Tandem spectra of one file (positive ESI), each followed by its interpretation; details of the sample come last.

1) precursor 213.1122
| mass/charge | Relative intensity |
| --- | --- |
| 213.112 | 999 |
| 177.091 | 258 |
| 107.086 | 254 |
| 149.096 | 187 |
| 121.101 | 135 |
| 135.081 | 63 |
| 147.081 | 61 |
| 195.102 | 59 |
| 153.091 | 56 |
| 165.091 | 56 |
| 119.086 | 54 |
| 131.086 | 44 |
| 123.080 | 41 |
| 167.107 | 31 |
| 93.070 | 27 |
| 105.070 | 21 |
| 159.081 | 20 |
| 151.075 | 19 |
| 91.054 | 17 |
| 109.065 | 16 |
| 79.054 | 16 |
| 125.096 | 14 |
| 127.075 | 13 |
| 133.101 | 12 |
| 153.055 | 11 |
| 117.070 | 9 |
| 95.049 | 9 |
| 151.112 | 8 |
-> Ion C11H17O4+, likely [M+H]+ of C11H16O4; structure open. Observed at 2.3 min.
Assigned peaks: 213.112 C11H17O4+ (precursor) | 195.102 C11H15O3+ (H2O lost) | 177.091 C11H13O2+ (2 H2O lost) | 167.107 C10H15O2+ (CH2O2 lost) | 165.091 C10H13O2+ (CH4O2 lost) | 159.081 C11H11O+ (3 H2O lost) | 153.091 C9H13O2+ (C2H4O2 lost) | 153.055 C8H9O3+ (C3H8O lost) | 151.075 C9H11O2+ (C2H6O2 lost) | 149.096 C10H13O+ (CH2O2 + H2O lost) | 147.081 C10H11O+ (CH6O3 lost) | 135.081 C9H11O+ (C2H6O3 lost) | 133.101 C10H13+ (CH4O4 lost) | 131.086 C10H11+ (CH6O4 lost) | 127.075 C7H11O2+ (C4H6O2 lost) | 125.096 C8H13O+ (C3H4O3 lost) | 123.080 C8H11O+ (C3H6O3 lost) | 121.101 C9H13+ (C2H4O4 lost) | 119.086 C9H11+ (C2H6O4 lost) | 109.065 C7H9O+ (C4H8O3 lost) | 107.086 C8H11+ (C3H6O4 lost) | 105.070 C8H9+ (C3H8O4 lost) | 93.070 C7H9+ (C4H8O4 lost) | 91.054 C7H7+ (C4H10O4 lost) | 79.054 C6H7+ (C5H10O4 lost)

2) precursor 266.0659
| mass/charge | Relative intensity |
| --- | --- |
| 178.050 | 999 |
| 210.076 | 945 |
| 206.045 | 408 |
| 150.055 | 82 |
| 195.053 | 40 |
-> Composition C12H12NO6+; not identified further. Observed at 2.3 min.
Assigned peaks: 210.076 C10H12NO4+ (C2O2 lost) | 206.045 C10H8NO4+ (C2H4O2 lost) | 178.050 C9H8NO3+ (C3H4O3 lost) | 150.055 C8H8NO2+ (C4H4O4 lost)

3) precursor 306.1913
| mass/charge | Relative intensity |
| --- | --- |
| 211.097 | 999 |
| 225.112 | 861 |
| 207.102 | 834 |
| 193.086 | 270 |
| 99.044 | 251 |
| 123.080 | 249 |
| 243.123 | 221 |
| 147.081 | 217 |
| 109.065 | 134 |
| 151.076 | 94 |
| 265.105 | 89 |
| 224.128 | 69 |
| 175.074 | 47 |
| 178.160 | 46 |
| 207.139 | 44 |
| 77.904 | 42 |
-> Composition C14H28NO6+; not identified further. Observed at 2.3 min.
Assigned peaks: 243.123 C12H19O5+ (C2H9NO lost) | 225.112 C12H17O4+ (C2H11NO2 lost) | 224.128 C12H18NO3+ (C2H10O3 lost) | 211.097 C11H15O4+ (C3H13NO2 lost) | 207.139 C13H19O2+ (CH9NO4 lost) | 207.102 C12H15O3+ (C2H13NO3 lost) | 193.086 C11H13O3+ (C3H15NO3 lost) | 178.160 C12H20N+ (C2H8O6 lost) | 151.076 C9H11O2+ (C5H17NO4 lost) | 147.081 C10H11O+ (C4H17NO5 lost) | 123.080 C8H11O+ (C6H17NO5 lost) | 109.065 C7H9O+ (C7H19NO5 lost) | 99.044 C5H7O2+

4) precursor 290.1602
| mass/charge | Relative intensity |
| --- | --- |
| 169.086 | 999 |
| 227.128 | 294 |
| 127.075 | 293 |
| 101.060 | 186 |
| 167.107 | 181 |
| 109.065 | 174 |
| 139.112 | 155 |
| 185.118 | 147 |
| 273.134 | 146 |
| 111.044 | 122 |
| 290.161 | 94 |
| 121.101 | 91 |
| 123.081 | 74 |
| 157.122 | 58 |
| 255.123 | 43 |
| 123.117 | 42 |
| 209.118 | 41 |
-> Ion C13H24NO6+, likely [M+NH4]+ of C13H20O6; structure open. Observed at 2.4 min.
Assigned peaks: 290.161 C13H24NO6+ (precursor) | 273.134 C13H21O6+ (NH3 lost) | 255.123 C13H19O5+ (H2O + NH3 lost) | 227.128 C12H19O4+ (CH5NO2 lost) | 209.118 C12H17O3+ (CH7NO3 lost) | 185.118 C10H17O3+ (C3H7NO3 lost) | 169.086 C9H13O3+ (C4H11NO3 lost) | 167.107 C10H15O2+ (C3H9NO4 lost) | 157.122 C9H17O2+ (C4H7NO4 lost) | 139.112 C9H15O+ (C4H9NO5 lost) | 127.075 C7H11O2+ (C6H13NO4 lost) | 123.117 C9H15+ (C4H9NO6 lost) | 123.081 C8H11O+ (C5H13NO5 lost) | 121.101 C9H13+ (C4H11NO6 lost) | 111.044 C6H7O2+ (C7H17NO4 lost) | 109.065 C7H9O+ (C6H15NO5 lost) | 101.060 C5H9O2+ (C8H15NO4 lost)
Structure candidates for C13H20O6 [M+NH4]+, most likely first: 6,8-dioxotridecanedioic acid, O=C(O)CCCCC(=O)CC(=O)CCCCC(=O)O 5% | CCC1CC(=O)OC(C)CC(=O)OC(C)CC(=O)O1 3% | CC(C)(CC(=O)CC(=O)CC(C)(C)C(=O)O)C(=O)O (in silico) 3% | something else 89%

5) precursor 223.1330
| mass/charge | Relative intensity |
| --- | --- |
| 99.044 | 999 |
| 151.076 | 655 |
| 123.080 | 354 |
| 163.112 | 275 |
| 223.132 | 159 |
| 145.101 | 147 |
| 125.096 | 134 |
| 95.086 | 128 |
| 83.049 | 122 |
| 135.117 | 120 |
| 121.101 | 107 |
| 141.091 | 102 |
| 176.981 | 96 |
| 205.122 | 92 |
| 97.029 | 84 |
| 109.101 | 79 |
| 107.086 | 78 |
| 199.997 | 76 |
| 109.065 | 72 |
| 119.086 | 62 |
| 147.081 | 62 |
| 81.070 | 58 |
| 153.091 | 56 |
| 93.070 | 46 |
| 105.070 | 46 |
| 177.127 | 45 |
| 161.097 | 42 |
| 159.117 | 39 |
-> Composition C13H19O3+; not identified further. Observed at 2.4 min.
Assigned peaks: 223.132 C13H19O3+ (precursor) | 205.122 C13H17O2+ (H2O lost) | 177.127 C12H17O+ (CH2O2 lost) | 163.112 C11H15O+ (C2H4O2 lost) | 161.097 C11H13O+ (C2H6O2 lost) | 153.091 C9H13O2+ (C4H6O lost) | 151.076 C9H11O2+ (C4H8O lost) | 147.081 C10H11O+ (C3H8O2 lost) | 145.101 C11H13+ (C2H6O3 lost) | 141.091 C8H13O2+ (C5H6O lost) | 135.117 C10H15+ (C3H4O3 lost) | 125.096 C8H13O+ (C5H6O2 lost) | 123.080 C8H11O+ (C5H8O2 lost) | 121.101 C9H13+ (C4H6O3 lost) | 119.086 C9H11+ (C4H8O3 lost) | 109.101 C8H13+ (C5H6O3 lost) | 109.065 C7H9O+ (C6H10O2 lost) | 107.086 C8H11+ (C5H8O3 lost) | 105.070 C8H9+ (C5H10O3 lost) | 99.044 C5H7O2+ (C8H12O lost) | 97.029 C5H5O2+ (C8H14O lost) | 95.086 C7H11+ (C6H8O3 lost) | 93.070 C7H9+ (C6H10O3 lost) | 83.049 C5H7O+ (C8H12O2 lost) | 81.070 C6H9+ (C7H10O3 lost)

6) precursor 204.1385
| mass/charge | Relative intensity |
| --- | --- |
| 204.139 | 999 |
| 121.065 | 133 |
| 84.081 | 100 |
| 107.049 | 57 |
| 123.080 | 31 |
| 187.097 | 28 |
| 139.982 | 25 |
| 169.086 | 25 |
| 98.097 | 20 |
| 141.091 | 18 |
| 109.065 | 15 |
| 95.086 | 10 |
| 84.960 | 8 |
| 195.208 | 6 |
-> Composition C13H18NO+; not identified further. Observed at 2.4 min.
Assigned peaks: 204.139 C13H18NO+ (precursor) | 123.080 C8H11O+ (C5H7N lost) | 121.065 C8H9O+ (C5H9N lost) | 109.065 C7H9O+ (C6H9N lost) | 107.049 C7H7O+ (C6H11N lost) | 98.097 C6H12N+ (C7H6O lost) | 95.086 C7H11+ (C6H7NO lost) | 84.081 C5H10N+ (C8H8O lost)

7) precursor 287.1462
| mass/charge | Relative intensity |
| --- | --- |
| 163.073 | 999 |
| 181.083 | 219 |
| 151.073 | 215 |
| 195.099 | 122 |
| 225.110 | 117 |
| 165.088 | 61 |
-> Not annotated. Observed at 2.5 min.

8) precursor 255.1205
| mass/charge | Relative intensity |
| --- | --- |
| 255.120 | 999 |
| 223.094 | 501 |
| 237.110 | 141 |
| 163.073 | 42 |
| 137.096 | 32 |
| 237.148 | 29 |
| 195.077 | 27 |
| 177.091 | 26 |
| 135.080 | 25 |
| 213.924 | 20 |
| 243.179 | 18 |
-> Ion C11H20NaO5+, likely [M+Na]+ of C11H20O5; structure open. Observed at 2.6 min.
Assigned peaks: 255.120 C11H20NaO5+ (precursor) | 237.110 C11H18NaO4+ (H2O lost) | 223.094 C10H16NaO4+ (CH4O lost) | 177.091 C11H13O2+ (H7NaO3 lost) | 163.073 C8H12NaO2+ (C3H8O3 lost) | 137.096 C9H13O+ (C2H7NaO4 lost) | 135.080 C9H11O+ (C2H9NaO4 lost)

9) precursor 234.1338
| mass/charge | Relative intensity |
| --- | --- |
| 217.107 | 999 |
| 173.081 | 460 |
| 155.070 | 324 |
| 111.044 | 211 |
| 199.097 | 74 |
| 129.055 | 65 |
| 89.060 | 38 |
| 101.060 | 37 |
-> Composition C10H20NO5+; not identified further. Observed at 2.6 min.
Assigned peaks: 217.107 C10H17O5+ (NH3 lost) | 199.097 C10H15O4+ (H2O + NH3 lost) | 173.081 C8H13O4+ (C2H7NO lost) | 155.070 C8H11O3+ (C2H9NO2 lost) | 129.055 C6H9O3+ (C4H11NO2 lost) | 111.044 C6H7O2+ (C4H13NO3 lost)

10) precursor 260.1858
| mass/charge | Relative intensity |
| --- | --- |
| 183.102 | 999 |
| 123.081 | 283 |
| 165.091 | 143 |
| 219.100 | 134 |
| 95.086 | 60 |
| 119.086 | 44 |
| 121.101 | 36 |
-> Composition C13H26NO4+; not identified further. Observed at 2.6 min.
Assigned peaks: 183.102 C10H15O3+ (C3H11NO lost) | 165.091 C10H13O2+ (C3H13NO2 lost) | 123.081 C8H11O+ (C5H15NO3 lost) | 119.086 C9H11+ (C4H15NO4 lost) | 95.086 C7H11+ (C6H15NO4 lost)

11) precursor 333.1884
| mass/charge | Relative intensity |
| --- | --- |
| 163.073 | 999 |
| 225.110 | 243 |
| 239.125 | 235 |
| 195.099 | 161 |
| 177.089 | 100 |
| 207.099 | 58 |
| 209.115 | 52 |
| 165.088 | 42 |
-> Ion C12H25N6O5+, likely [M+H]+ of C12H24N6O5; structure open. Observed at 2.7 min.
Assigned peaks: 239.125 C9H15N6O2+ (C3H10O3 lost) | 177.089 C7H9N6+ (C5H16O5 lost) | 165.088 C6H9N6+ (C6H16O5 lost) | 163.073 C6H7N6+ (C6H18O5 lost)
Structure candidates for C12H24N6O5 [M+H]+, most likely first: COCN(COC)c1nc(NCO)nc(N(COC)COC)n1 47% | COCNc1nc(N(CO)COC)nc(N(COC)COC)n1 30% | something else 23%

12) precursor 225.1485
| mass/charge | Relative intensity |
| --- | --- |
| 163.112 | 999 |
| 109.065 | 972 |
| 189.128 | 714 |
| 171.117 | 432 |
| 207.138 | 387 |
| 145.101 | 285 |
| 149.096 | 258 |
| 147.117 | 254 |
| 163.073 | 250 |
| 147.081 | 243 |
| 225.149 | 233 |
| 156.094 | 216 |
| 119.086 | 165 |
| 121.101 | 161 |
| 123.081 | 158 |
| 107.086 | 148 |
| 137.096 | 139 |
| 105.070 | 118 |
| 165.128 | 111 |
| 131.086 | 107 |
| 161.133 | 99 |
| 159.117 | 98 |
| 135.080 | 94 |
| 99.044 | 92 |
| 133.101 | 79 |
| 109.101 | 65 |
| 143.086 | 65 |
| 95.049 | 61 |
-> Composition C13H21O3+; not identified further. Observed at 2.8 min.
Assigned peaks: 225.149 C13H21O3+ (precursor) | 207.138 C13H19O2+ (H2O lost) | 189.128 C13H17O+ (2 H2O lost) | 171.117 C13H15+ (3 H2O lost) | 165.128 C11H17O+ (C2H4O2 lost) | 163.112 C11H15O+ (C2H6O2 lost) | 161.133 C12H17+ (CH2O2 + H2O lost) | 159.117 C12H15+ (CH6O3 lost) | 156.094 C12H12+• | 149.096 C10H13O+ (C3H8O2 lost) | 147.117 C11H15+ (C2H6O3 lost) | 147.081 C10H11O+ (C3H10O2 lost) | 145.101 C11H13+ (C2H8O3 lost) | 143.086 C11H11+ (C2H10O3 lost) | 137.096 C9H13O+ (C4H8O2 lost) | 135.080 C9H11O+ (C4H10O2 lost) | 133.101 C10H13+ (C3H8O3 lost) | 131.086 C10H11+ (C3H10O3 lost) | 123.081 C8H11O+ (C5H10O2 lost) | 121.101 C9H13+ (C4H8O3 lost) | 119.086 C9H11+ (C4H10O3 lost) | 109.101 C8H13+ (C5H8O3 lost) | 109.065 C7H9O+ (C6H12O2 lost) | 107.086 C8H11+ (C5H10O3 lost) | 105.070 C8H9+ (C5H12O3 lost) | 99.044 C5H7O2+ (C8H14O lost) | 95.049 C6H7O+ (C7H14O2 lost)

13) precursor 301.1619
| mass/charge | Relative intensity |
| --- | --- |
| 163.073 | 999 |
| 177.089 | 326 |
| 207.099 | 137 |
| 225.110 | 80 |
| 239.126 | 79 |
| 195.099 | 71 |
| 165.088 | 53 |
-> Ion C11H21N6O4+, likely [M+H]+ of C11H20N6O4; structure open. Observed at 2.8 min.
Assigned peaks: 239.126 C9H15N6O2+ (C2H6O2 lost) | 225.110 C8H13N6O2+ (C3H8O2 lost) | 207.099 C8H11N6O+ (C3H10O3 lost) | 195.099 C7H11N6O+ (C4H10O3 lost) | 165.088 C6H9N6+ (C5H12O4 lost) | 163.073 C6H7N6+ (C5H14O4 lost)
Structure candidates, most likely first: COCNc1nc(N(CO)COC)nc(N(CO)COC)n1 as [M+H-H2O]+ 18% | COCNc1nc(NC(C)=O)nc(N(COC)COC)n1 as [M+H]+ 7% | COCN(CO)c1nc(NCO)nc(N(COC)COC)n1 as [M+H-H2O]+ 6% | COCNc1nc(N(C)COC)nc(N(C=O)COC)n1 as [M+H]+ 4% | something else 65%

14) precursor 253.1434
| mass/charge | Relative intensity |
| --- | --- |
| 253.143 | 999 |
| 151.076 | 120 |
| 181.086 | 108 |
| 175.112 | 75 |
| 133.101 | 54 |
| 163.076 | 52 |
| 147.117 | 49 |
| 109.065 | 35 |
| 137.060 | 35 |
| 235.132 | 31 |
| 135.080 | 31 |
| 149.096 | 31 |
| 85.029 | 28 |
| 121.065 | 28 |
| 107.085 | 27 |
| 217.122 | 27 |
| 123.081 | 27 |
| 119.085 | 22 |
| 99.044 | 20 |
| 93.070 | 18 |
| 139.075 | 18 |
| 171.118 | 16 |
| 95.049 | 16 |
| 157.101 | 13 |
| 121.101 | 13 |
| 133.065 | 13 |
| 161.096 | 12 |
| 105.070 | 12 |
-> Ion C14H21O4+, likely [M+H]+ of C14H20O4; structure open. Observed at 2.8 min.
Assigned peaks: 253.143 C14H21O4+ (precursor) | 217.122 C14H17O2+ (2 H2O lost) | 181.086 C10H13O3+ (C4H8O lost) | 175.112 C12H15O+ (C2H6O3 lost) | 171.118 C13H15+ (CH6O4 lost) | 163.076 C10H11O2+ (C4H10O2 lost) | 161.096 C11H13O+ (C3H8O3 lost) | 157.101 C12H13+ (C2H8O4 lost) | 151.076 C9H11O2+ (C5H10O2 lost) | 149.096 C10H13O+ (C4H8O3 lost) | 147.117 C11H15+ (C3H6O4 lost) | 139.075 C8H11O2+ (C6H10O2 lost) | 137.060 C8H9O2+ (C6H12O2 lost) | 135.080 C9H11O+ (C5H10O3 lost) | 133.101 C10H13+ (C4H8O4 lost) | 133.065 C9H9O+ (C5H12O3 lost) | 123.081 C8H11O+ (C6H10O3 lost) | 121.101 C9H13+ (C5H8O4 lost) | 121.065 C8H9O+ (C6H12O3 lost) | 119.085 C9H11+ (C5H10O4 lost) | 109.065 C7H9O+ (C7H12O3 lost) | 107.085 C8H11+ (C6H10O4 lost) | 105.070 C8H9+ (C6H12O4 lost) | 99.044 C5H7O2+ (C9H14O2 lost) | 95.049 C6H7O+ (C8H14O3 lost) | 93.070 C7H9+ (C7H12O4 lost) | 85.029 C4H5O2+ (C10H16O2 lost)

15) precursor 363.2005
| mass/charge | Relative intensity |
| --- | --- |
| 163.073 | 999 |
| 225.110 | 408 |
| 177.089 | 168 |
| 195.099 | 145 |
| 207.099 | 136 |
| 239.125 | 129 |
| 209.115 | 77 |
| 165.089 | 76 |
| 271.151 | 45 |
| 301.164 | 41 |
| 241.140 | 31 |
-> Ion C13H27N6O6+, likely [M+H]+ of C13H26N6O6; structure open. Class: Organonitrogen compounds. Observed at 2.9 min.
Assigned peaks: 271.151 C10H19N6O3+ (C3H8O3 lost) | 239.125 C8H19N2O6+ (C5H8N4 lost) | 195.099 C7H11N6O+ (C6H16O5 lost) | 177.089 C7H9N6+ (C6H18O6 lost) | 165.089 C6H9N6+ (C7H18O6 lost) | 163.073 C6H7N6+
Structure candidates for C13H26N6O6 [M+H]+, most likely first: COCN(CO)c1nc(N(CO)COC)nc(N(COC)COC)n1 47% | COCN(COC)c1nc(N(CO)CO)nc(N(COC)COC)n1 21% | COCN(CO)c1nc(N(COC)COC)nc(N(CO)C(C)O)n1 3% | something else 29%

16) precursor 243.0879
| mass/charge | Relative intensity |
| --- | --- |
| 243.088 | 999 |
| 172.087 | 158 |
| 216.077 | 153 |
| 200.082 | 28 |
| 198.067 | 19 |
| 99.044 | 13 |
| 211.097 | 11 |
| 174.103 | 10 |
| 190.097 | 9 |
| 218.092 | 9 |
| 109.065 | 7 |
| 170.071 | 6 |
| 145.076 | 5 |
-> Putatively lumichrome (C12H10N4O2, [M+H]+): Cc1cc2nc3[nH]c(=O)[nH]c(=O)c3nc2cc1C A positional isomer or stereoisomer could give the same spectrum. Belongs to Organoheterocyclic compounds / Pteridines and derivatives. Observed at 2.9 min.
Assigned peaks: 243.088 C12H11N4O2+ (precursor) | 216.077 C11H10N3O2+ (HCN lost) | 200.082 C11H10N3O+ (HNCO lost) | 198.067 C11H8N3O+ (CH3NO lost) | 172.087 C10H10N3+ (C2HNO2 lost)

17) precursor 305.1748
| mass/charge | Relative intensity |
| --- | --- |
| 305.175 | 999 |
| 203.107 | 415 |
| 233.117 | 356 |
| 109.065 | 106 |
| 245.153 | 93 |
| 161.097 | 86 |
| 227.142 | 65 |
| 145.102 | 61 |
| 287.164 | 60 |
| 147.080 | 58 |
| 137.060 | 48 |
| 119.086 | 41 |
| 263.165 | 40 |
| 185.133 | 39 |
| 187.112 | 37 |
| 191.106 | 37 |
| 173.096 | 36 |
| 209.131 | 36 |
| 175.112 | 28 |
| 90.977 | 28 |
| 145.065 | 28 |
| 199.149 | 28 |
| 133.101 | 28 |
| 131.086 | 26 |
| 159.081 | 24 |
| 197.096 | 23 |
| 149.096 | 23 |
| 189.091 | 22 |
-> Composition C18H25O4+; not identified further. Observed at 2.9 min.
Assigned peaks: 305.175 C18H25O4+ (precursor) | 287.164 C18H23O3+ (H2O lost) | 263.165 C16H23O3+ (C2H2O lost) | 245.153 C16H21O2+ (C2H4O2 lost) | 233.117 C14H17O3+ (C4H8O lost) | 227.142 C16H19O+ (C2H6O3 lost) | 203.107 C13H15O2+ (C5H10O2 lost) | 199.149 C15H19+ (C3H6O4 lost) | 191.106 C12H15O2+ (C6H10O2 lost) | 189.091 C12H13O2+ (C6H12O2 lost) | 187.112 C13H15O+ (C5H10O3 lost) | 185.133 C14H17+ (C4H8O4 lost) | 175.112 C12H15O+ (C6H10O3 lost) | 173.096 C12H13O+ (C6H12O3 lost) | 161.097 C11H13O+ (C7H12O3 lost) | 159.081 C11H11O+ (C7H14O3 lost) | 149.096 C10H13O+ (C8H12O3 lost) | 147.080 C10H11O+ (C8H14O3 lost) | 145.102 C11H13+ (C7H12O4 lost) | 145.065 C10H9O+ (C8H16O3 lost) | 137.060 C8H9O2+ (C10H16O2 lost) | 133.101 C10H13+ (C8H12O4 lost) | 131.086 C10H11+ (C8H14O4 lost) | 119.086 C9H11+ (C9H14O4 lost) | 109.065 C7H9O+ (C11H16O3 lost)

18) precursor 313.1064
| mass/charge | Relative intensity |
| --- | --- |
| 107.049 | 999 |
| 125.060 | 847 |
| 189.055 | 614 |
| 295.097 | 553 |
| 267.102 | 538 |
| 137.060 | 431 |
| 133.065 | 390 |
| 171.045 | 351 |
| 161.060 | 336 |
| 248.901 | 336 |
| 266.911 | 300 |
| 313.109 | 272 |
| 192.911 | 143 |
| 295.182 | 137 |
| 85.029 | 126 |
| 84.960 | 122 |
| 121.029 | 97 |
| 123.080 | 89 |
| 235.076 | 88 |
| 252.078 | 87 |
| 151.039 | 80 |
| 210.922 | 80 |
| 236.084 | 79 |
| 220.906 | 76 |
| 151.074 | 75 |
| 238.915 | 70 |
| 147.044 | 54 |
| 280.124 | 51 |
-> Best ion formula, uncertain: C18H17O5+. Observed at 2.9 min.
Assigned peaks: 313.109 C18H17O5+ (precursor) | 295.097 C18H15O4+ (H2O lost) | 267.102 C17H15O3+ (CH2O2 lost) | 235.076 C16H11O2+ (C2H6O3 lost) | 189.055 C11H9O3+ (C7H8O2 lost) | 171.045 C11H7O2+ (C7H10O3 lost) | 161.060 C10H9O2+ (C8H8O3 lost) | 151.039 C8H7O3+ (C10H10O2 lost) | 147.044 C9H7O2+ (C9H10O3 lost) | 137.060 C8H9O2+ (C10H8O3 lost) | 133.065 C9H9O+ (C9H8O4 lost) | 125.060 C7H9O2+ (C11H8O3 lost) | 123.080 C8H11O+ (C10H6O4 lost) | 121.029 C7H5O2+ (C11H12O3 lost) | 107.049 C7H7O+ | 85.029 C4H5O2+

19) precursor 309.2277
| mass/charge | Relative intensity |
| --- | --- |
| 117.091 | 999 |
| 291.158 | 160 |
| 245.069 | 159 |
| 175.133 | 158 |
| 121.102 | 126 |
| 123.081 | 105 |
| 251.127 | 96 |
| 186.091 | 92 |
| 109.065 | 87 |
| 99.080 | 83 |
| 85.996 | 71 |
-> Ion C15H33O6+, likely [M+H]+ of C15H32O6; structure open. Observed at 3.0 min.
Assigned peaks: 175.133 C9H19O3+ (C6H14O3 lost) | 123.081 C8H11O+ (C7H22O5 lost) | 121.102 C9H13+ (C6H20O6 lost) | 117.091 C6H13O2+ (C9H20O4 lost) | 109.065 C7H9O+ | 99.080 C6H11O+
Structure candidates for C15H32O6 [M+H]+, most likely first: PPG (5), CC(O)COC(C)COC(C)COC(C)COC(C)CO 26% | OCCCOCCCOCCCOCCCOCCCO 6% | CC(O)COCC(C)OC(C)COCC(C)OC(C)CO 5% | COC(C)COCC(C)OCCOC(C)COCC(C)O 3% | something else 60%

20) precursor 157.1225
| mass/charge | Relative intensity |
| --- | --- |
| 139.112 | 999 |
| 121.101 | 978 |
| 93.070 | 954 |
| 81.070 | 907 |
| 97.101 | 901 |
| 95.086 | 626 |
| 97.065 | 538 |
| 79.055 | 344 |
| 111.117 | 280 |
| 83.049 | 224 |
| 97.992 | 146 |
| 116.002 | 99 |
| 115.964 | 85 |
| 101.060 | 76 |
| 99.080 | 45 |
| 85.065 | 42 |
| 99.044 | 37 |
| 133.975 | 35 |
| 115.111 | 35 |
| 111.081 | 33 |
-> Ion C9H17O2+, likely [M+H]+ of C9H16O2; structure open. Observed at 3.0 min.
Assigned peaks: 139.112 C9H15O+ (H2O lost) | 121.101 C9H13+ (2 H2O lost) | 111.117 C8H15+ (CH2O2 lost) | 101.060 C5H9O2+ (C4H8 lost) | 99.080 C6H11O+ (C3H6O lost) | 97.101 C7H13+ (C2H4O2 lost) | 97.065 C6H9O+ (C3H8O lost) | 95.086 C7H11+ (C2H6O2 lost) | 93.070 C7H9+ (C2H8O2 lost) | 85.065 C5H9O+ (C4H8O lost) | 83.049 C5H7O+ (C4H10O lost) | 81.070 C6H9+ (C3H8O2 lost) | 79.055 C6H7+ (C3H10O2 lost)

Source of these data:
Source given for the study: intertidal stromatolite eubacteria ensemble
Acquired on: Q Exactive
Preparation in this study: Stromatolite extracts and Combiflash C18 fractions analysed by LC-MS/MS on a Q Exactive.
Setting: intertidal pool
Data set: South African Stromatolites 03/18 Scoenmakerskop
